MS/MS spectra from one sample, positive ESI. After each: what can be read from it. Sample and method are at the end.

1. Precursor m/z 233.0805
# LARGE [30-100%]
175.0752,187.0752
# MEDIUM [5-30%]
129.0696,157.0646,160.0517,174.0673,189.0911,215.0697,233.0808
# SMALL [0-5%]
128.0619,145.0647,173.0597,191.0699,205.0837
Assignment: Composition C13H13O4+; not identified further. (p = 1.00). Elutes at 252 s.
Peaks: 129.0696 C10H9+; 145.0647 C10H9O+; 157.0646 C11H9O+; 174.0673 C11H10O2+•; 175.0752 C11H11O2+; 187.0752 C12H11O2+; 189.0911 C12H13O2+; 215.0697 C13H11O3+; 233.0808 precursor

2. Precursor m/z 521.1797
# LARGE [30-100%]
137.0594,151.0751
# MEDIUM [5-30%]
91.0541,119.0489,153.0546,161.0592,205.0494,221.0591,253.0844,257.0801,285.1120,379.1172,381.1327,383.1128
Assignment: Ion formula probably C29H29O9+. (p = 0.89). Elutes at 252 s.
Peaks: 91.0541 C7H7+; 119.0489 C8H7O+; 137.0594 C8H9O2+; 151.0751 C9H11O2+; 153.0546 C8H9O3+; 161.0592 C10H9O2+; 205.0494 C11H9O4+; 221.0591 C15H9O2+; 257.0801 C15H13O4+; 285.1120 C17H17O4+; 379.1172 C22H19O6+; 381.1327 C22H21O6+; 383.1128 C21H19O7+

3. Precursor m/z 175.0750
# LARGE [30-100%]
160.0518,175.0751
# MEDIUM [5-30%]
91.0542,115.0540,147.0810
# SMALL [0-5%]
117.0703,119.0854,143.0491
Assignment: Composition C11H11O2+; not identified further. (p = 1.00). Elutes at 252 s.
Structure candidates, most likely first: 27% Dehydrozingerone, COc1cc(C=CC(C)=O)ccc1O as [M+H-H2O]+; 6% 8-Methoxynaphthalene-1-ol, COc1cccc2cccc(O)c12 as [M+H]+; 67% something else
Peaks: 91.0542 C7H7+; 115.0540 C9H7+; 117.0703 C9H9+; 119.0854 C9H11+; 143.0491 C10H7O+; 147.0810 C10H11O+; 160.0518 C10H8O2+•; 175.0751 precursor

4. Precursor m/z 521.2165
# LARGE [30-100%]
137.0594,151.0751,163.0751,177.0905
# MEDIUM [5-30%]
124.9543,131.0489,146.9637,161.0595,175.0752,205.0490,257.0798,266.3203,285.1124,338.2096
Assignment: Composition C30H33O8+; not identified further. (p = 0.96). Elutes at 255 s.
Structure candidates, most likely first: 21% COc1cc(C(Oc2ccc(C=CCO)cc2OC)C(CO)Oc2ccc(C=CCO)cc2OC)ccc1O as [M+H-H2O]+; 4% COCC1c2cc(CC3C(=O)OCC3Cc3ccc(O)c(OC)c3)ccc2OC1c1ccc(O)c(OC)c1 as [M+H]+; 75% something else
Peaks: 131.0489 C9H7O+; 137.0594 C8H9O2+; 151.0751 C9H11O2+; 161.0595 C10H9O2+; 163.0751 C10H11O2+; 175.0752 C11H11O2+; 177.0905 C11H13O2+; 205.0490 C11H9O4+; 257.0798 C15H13O4+; 285.1124 C17H17O4+

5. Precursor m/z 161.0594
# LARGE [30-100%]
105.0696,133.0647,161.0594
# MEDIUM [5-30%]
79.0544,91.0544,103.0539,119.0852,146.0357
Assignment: Composition C10H9O2+; not identified further. Class: Cinnamic acids and derivatives. (p = 1.00). Elutes at 259 s.
Peaks: 79.0544 C6H7+; 91.0544 C7H7+; 103.0539 C8H7+; 105.0696 C8H9+; 133.0647 C9H9O+; 146.0357 C9H6O2+•; 161.0594 precursor

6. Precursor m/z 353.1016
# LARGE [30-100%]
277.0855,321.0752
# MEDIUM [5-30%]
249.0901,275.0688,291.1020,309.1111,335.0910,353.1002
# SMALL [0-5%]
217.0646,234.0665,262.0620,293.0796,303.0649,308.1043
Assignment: Composition C20H17O6+; not identified further. (p = 1.00). Elutes at 262 s.
Peaks: 217.0646 C16H9O+; 249.0901 C17H13O2+; 277.0855 C18H13O3+; 291.1020 C19H15O3+; 309.1111 C19H17O4+; 321.0752 C19H13O5+; 335.0910 C20H15O5+; 353.1002 precursor

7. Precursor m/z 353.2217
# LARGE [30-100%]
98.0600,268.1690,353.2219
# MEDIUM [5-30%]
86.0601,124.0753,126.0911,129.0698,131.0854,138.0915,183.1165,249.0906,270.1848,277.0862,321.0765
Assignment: Composition C22H29N2O2+; not identified further. (p = 0.99). Elutes at 269 s.
Peaks: 86.0601 C4H8NO+; 98.0600 C5H8NO+; 124.0753 C7H10NO+; 126.0911 C7H12NO+; 129.0698 C10H9+; 131.0854 C10H11+; 138.0915 C8H12NO+; 183.1165 C14H15+; 268.1690 C18H22NO+; 270.1848 C18H24NO+; 353.2219 precursor

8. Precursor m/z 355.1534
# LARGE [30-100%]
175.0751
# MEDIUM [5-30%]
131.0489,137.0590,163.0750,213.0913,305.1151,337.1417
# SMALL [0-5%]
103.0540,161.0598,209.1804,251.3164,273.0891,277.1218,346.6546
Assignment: Composition C21H23O5+; not identified further. (p = 0.99). Elutes at 269 s.
Peaks: 131.0489 C9H7O+; 137.0590 C8H9O2+; 161.0598 C10H9O2+; 163.0750 C10H11O2+; 175.0751 C11H11O2+; 213.0913 C14H13O2+

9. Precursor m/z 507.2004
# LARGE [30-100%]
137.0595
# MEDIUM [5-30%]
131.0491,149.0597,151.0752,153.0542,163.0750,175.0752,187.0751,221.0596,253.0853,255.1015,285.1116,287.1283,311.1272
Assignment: Composition C29H31O8+; not identified further. (p = 1.00). Elutes at 272 s.
Peaks: 131.0491 C9H7O+; 137.0595 C8H9O2+; 149.0597 C9H9O2+; 151.0752 C9H11O2+; 153.0542 C8H9O3+; 163.0750 C10H11O2+; 175.0752 C11H11O2+; 187.0751 C12H11O2+; 221.0596 C15H9O2+; 253.0853 C16H13O3+; 255.1015 C16H15O3+; 285.1116 C17H17O4+; 287.1283 C17H19O4+; 311.1272 C19H19O4+

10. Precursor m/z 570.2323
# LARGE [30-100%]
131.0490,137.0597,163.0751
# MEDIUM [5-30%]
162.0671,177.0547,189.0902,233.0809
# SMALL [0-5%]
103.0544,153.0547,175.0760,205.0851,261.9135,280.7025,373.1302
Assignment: C30H36NO10+; most likely C30H32O10 as [M+NH4]+. No structure assigned. (p = 0.99). Elutes at 274 s.
Peaks: 103.0544 C8H7+; 131.0490 C9H7O+; 137.0597 C8H9O2+; 163.0751 C10H11O2+; 175.0760 C11H11O2+; 177.0547 C10H9O3+; 189.0902 C12H13O2+; 205.0851 C12H13O3+; 233.0809 C13H13O4+

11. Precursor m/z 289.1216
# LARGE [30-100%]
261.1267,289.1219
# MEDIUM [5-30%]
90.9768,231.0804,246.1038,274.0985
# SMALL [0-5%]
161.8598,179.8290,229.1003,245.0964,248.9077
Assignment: Composition C20H17O2+; not identified further. (p = 1.00). Elutes at 275 s.
Peaks: 229.1003 C18H13+; 231.0804 C17H11O+; 245.0964 C18H13O+; 246.1038 C18H14O+•; 261.1267 C19H17O+; 274.0985 C19H14O2+•; 289.1219 precursor

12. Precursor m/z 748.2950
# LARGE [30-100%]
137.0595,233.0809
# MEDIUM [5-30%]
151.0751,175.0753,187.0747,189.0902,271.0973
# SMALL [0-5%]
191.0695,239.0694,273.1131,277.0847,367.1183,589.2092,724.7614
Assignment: C40H46NO13+; most likely C40H42O13 as [M+NH4]+. No structure assigned. Class: Furanoid lignans. (p = 0.98). Elutes at 275 s.
Peaks: 137.0595 C8H9O2+; 151.0751 C9H11O2+; 175.0753 C11H11O2+; 187.0747 C12H11O2+; 189.0902 C12H13O2+; 233.0809 C13H13O4+; 239.0694 C15H11O3+

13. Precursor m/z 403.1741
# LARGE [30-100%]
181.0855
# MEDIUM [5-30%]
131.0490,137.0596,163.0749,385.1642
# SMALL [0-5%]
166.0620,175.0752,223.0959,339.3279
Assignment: C22H27O7+; most likely C22H26O7 as [M+H]+. No structure assigned. Class: Furanoid lignans. (p = 0.99). Elutes at 277 s.
Structure candidates for C22H26O7 [M+H]+, most likely first: 48% Hernanol, COc1cc(CC2COC(=O)C2Cc2cc(OC)c(OC)c(OC)c2)ccc1O; 52% something else
Peaks: 131.0490 C9H7O+; 137.0596 C8H9O2+; 163.0749 C10H11O2+; 175.0752 C11H11O2+; 181.0855 C10H13O3+; 223.0959 C12H15O4+; 385.1642 C22H25O6+

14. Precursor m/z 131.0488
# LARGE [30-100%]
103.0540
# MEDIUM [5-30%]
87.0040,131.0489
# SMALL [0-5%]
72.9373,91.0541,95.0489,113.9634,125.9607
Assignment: Cinnamic acid, C9H8O2, [M+H-H2O]+, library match (level 2). SMILES O=C(O)C=Cc1ccccc1. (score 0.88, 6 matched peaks). Elutes at 281 s.
Peaks: 103.0540 C8H7+; 131.0489 precursor

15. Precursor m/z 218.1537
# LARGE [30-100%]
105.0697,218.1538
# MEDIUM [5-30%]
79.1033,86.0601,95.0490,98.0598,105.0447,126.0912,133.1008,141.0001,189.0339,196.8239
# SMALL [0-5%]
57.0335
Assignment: C14H20NO+; most likely C14H19NO as [M+H]+. No structure assigned. Class: Benzene and substituted derivatives. (p = 0.94). Elutes at 286 s.
Structure candidates for C14H19NO [M+H]+, most likely first: 35% 1-[3-(4-methylphenyl)propyl]pyrrolidin-2-one, Cc1ccc(CCCN2CCCC2=O)cc1; 3% Cc1cccc(CCCN2CCCC2=O)c1 (in silico); 62% something else
Peaks: 57.0335 C3H5O+; 86.0601 C4H8NO+; 95.0490 C6H7O+; 98.0598 C5H8NO+; 105.0697 C8H9+; 126.0912 C7H12NO+; 133.1008 C10H13+; 218.1538 precursor

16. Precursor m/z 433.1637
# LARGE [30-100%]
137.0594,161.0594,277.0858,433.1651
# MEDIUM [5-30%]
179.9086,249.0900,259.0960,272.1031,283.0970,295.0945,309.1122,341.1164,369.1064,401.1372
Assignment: Composition C26H25O6+; not identified further. (p = 0.97). Elutes at 288 s.
Peaks: 137.0594 C8H9O2+; 161.0594 C10H9O2+; 249.0900 C17H13O2+; 259.0960 C15H15O4+; 272.1031 C16H16O4+•; 277.0858 C18H13O3+; 283.0970 C17H15O4+; 309.1122 C19H17O4+; 341.1164 C23H17O3+; 401.1372 C25H21O5+; 433.1651 precursor

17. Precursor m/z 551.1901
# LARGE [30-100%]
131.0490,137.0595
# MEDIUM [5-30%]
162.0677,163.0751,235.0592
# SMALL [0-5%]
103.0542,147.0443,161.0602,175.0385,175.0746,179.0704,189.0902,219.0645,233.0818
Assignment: Composition C30H31O10+; not identified further. (p = 0.93). Elutes at 288 s.
Peaks: 131.0490 C9H7O+; 137.0595 C8H9O2+; 161.0602 C10H9O2+; 163.0751 C10H11O2+; 235.0592 C12H11O5+

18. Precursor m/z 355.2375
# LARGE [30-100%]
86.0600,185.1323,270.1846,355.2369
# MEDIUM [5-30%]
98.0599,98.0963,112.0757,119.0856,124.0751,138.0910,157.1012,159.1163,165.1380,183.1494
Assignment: Ion formula probably C22H31N2O2+. (p = 0.82). Elutes at 289 s.
Peaks: 86.0600 C4H8NO+; 98.0599 C5H8NO+; 98.0963 C6H12N+; 112.0757 C6H10NO+; 119.0856 C9H11+; 124.0751 C7H10NO+; 138.0910 C8H12NO+; 157.1012 C12H13+; 159.1163 C12H15+; 165.1380 C10H17N2+; 183.1494 C10H19N2O+; 185.1323 C14H17+; 270.1846 C18H24NO+; 355.2369 precursor

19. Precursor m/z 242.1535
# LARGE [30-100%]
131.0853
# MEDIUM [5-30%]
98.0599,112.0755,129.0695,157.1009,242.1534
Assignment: Composition C16H20NO+; not identified further. (p = 1.00). Elutes at 293 s.
Peaks: 98.0599 C5H8NO+; 112.0755 C6H10NO+; 129.0695 C10H9+; 131.0853 C10H11+; 157.1009 C12H13+; 242.1534 precursor

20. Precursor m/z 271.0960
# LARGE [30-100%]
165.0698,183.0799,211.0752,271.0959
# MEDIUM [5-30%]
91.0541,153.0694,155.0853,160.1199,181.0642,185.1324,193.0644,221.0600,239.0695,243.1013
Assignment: C16H15O4+; most likely C16H14O4 as [M+H]+. No structure assigned. Class: Stilbenes. (p = 0.91). Elutes at 294 s.
Structure candidates for C16H14O4 [M+H]+, most likely first: 12% COc1cc(C=Cc2ccc(O)c(C=O)c2)ccc1O; 5% COc1cc(C=Cc2ccc(O)cc2)cc(C=O)c1O (in silico); 83% something else
Peaks: 91.0541 C7H7+; 153.0694 C12H9+; 155.0853 C12H11+; 165.0698 C13H9+; 181.0642 C13H9O+; 183.0799 C13H11O+; 193.0644 C14H9O+; 211.0752 C14H11O2+; 221.0600 C15H9O2+; 239.0695 C15H11O3+; 243.1013 C15H15O3+; 271.0959 precursor

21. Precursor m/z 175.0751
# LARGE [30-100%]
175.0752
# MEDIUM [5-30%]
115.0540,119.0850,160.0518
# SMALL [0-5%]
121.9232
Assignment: Composition C11H11O2+; not identified further. (p = 1.00). Elutes at 299 s.
Structure candidates, most likely first: 16% Dehydrozingerone, COc1cc(C=CC(C)=O)ccc1O as [M+H-H2O]+; 8% 4-Methoxy-1-naphthol, COc1ccc(O)c2ccccc12 as [M+H]+; 76% something else
Peaks: 115.0540 C9H7+; 119.0850 C9H11+; 160.0518 C10H8O2+•; 175.0752 precursor

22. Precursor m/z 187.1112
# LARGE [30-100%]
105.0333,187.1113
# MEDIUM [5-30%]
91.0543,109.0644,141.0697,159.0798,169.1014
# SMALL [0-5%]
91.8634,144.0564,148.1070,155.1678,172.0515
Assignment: Composition C13H15O+; not identified further. (p = 1.00). Elutes at 303 s.
Peaks: 91.0543 C7H7+; 105.0333 C7H5O+; 109.0644 C7H9O+; 141.0697 C11H9+; 159.0798 C11H11O+; 169.1014 C13H13+; 187.1113 precursor

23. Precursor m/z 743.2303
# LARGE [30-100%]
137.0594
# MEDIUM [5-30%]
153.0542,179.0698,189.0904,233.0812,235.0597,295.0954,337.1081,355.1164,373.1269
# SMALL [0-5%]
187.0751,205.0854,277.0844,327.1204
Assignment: No annotation. Elutes at 306 s.

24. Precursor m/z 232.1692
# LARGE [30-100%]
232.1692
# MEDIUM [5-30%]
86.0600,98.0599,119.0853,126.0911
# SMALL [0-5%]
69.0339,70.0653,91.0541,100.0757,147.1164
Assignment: Composition C15H22NO+; not identified further. Class: Benzene and substituted derivatives. (p = 1.00). Elutes at 310 s.
Peaks: 86.0600 C4H8NO+; 91.0541 C7H7+; 98.0599 C5H8NO+; 100.0757 C5H10NO+; 119.0853 C9H11+; 126.0911 C7H12NO+; 147.1164 C11H15+; 232.1692 precursor

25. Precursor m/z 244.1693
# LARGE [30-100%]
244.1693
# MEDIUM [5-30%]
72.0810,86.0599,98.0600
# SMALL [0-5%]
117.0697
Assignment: Composition C16H22NO+; not identified further. (p = 0.98). Elutes at 312 s.
Peaks: 72.0810 C4H10N+; 86.0599 C4H8NO+; 98.0600 C5H8NO+; 117.0697 C9H9+; 244.1693 precursor

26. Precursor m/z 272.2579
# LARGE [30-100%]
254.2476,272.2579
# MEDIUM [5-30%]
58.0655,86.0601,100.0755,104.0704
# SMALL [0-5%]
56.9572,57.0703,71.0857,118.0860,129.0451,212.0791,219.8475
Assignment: C16H34NO2+; most likely C16H33NO2 as [M+H]+. No structure assigned. (p = 0.79). Elutes at 312 s.
Structure candidates for C16H33NO2 [M+H]+, most likely first: 11% CCCCCCCCCCCCN1CCOC(O)C1 (in silico); 89% something else
Peaks: 58.0655 C3H8N+; 71.0857 C5H11+; 86.0601 C4H8NO+; 100.0755 C5H10NO+; 104.0704 C4H10NO2+; 254.2476 C16H32NO+; 272.2579 precursor

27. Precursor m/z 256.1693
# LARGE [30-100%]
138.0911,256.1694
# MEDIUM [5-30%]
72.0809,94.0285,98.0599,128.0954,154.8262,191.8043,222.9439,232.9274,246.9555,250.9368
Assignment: Composition C17H22NO+; not identified further. (p = 0.96). Elutes at 324 s.
Peaks: 72.0809 C4H10N+; 94.0285 C5H4NO+; 98.0599 C5H8NO+; 138.0911 C8H12NO+; 256.1694 precursor

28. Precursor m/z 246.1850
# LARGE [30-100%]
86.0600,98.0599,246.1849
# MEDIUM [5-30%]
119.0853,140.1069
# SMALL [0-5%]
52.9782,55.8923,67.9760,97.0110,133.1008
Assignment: Composition C16H24NO+; not identified further. (p = 0.99). Elutes at 328 s.
Peaks: 86.0600 C4H8NO+; 98.0599 C5H8NO+; 119.0853 C9H11+; 133.1008 C10H13+; 140.1069 C8H14NO+; 246.1849 precursor

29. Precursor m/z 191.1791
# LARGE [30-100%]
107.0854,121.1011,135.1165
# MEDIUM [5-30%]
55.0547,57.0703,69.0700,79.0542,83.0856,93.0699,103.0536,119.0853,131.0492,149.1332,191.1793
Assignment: Composition C14H23+; not identified further. (p = 1.00). Elutes at 331 s.
Peaks: 55.0547 C4H7+; 57.0703 C4H9+; 69.0700 C5H9+; 79.0542 C6H7+; 83.0856 C6H11+; 93.0699 C7H9+; 107.0854 C8H11+; 119.0853 C9H11+; 121.1011 C9H13+; 135.1165 C10H15+; 149.1332 C11H17+; 191.1793 precursor

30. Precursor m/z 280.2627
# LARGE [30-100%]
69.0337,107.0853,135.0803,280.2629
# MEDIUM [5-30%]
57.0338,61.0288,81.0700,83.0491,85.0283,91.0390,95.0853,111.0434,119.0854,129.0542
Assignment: Composition C18H34NO+; not identified further. (p = 0.92). Elutes at 333 s.
Peaks: 57.0338 C3H5O+; 69.0337 C4H5O+; 81.0700 C6H9+; 83.0491 C5H7O+; 95.0853 C7H11+; 107.0853 C8H11+; 119.0854 C9H11+; 135.0803 C9H11O+; 280.2629 precursor

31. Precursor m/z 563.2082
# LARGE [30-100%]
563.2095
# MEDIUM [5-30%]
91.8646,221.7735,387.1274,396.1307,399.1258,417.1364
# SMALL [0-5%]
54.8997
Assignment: Not annotated. Elutes at 337 s.

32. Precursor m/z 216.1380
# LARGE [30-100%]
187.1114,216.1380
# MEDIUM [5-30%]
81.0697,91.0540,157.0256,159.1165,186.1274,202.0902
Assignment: C14H18NO+; most likely C14H17NO as [M+H]+. No structure assigned. (p = 0.87). Elutes at 342 s.
Peaks: 81.0697 C6H9+; 91.0540 C7H7+; 159.1165 C12H15+; 186.1274 C13H16N+; 187.1114 C13H15O+; 216.1380 precursor

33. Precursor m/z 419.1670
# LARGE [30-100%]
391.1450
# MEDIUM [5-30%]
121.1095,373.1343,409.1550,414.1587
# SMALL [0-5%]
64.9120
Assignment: No confident match or formula. Elutes at 343 s.

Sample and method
Source given for the study: environmental samples
Acquired on: Q Exactive
Sample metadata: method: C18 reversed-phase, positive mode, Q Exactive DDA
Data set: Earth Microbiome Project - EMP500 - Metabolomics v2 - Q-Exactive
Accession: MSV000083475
